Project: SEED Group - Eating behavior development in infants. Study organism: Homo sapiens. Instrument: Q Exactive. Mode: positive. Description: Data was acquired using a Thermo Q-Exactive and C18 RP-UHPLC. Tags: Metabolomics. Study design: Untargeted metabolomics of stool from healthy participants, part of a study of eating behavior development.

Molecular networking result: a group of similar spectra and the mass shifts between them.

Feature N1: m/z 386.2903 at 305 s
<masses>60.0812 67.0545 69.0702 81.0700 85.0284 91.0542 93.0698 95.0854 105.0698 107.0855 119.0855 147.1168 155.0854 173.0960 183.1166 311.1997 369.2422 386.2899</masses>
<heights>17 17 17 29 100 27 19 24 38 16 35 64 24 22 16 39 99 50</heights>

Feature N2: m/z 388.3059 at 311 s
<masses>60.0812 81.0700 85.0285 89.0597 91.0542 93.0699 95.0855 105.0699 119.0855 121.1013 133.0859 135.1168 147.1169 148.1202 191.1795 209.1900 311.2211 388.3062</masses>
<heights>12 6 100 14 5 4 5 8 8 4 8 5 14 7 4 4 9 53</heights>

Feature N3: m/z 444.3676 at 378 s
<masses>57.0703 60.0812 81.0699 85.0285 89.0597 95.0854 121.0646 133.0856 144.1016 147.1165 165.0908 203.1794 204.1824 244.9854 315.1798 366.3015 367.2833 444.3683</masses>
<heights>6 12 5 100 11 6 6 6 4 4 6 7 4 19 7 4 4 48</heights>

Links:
N2 to N3: +56.0616, +C4H8
N1 to N2: +2.0157, +H2

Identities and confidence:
N3: Level 3: CAR 18:0;O | C25H49NO5 | [M+H]+.
N2: Level 3: CAR 14:0;O | C21H41NO5 | [M+H]+. The places of the oxygens and of any double bond are not determined.
N1: acylcarnitine; CAR 14:1;O; C21H39NO5; [M+H]+.
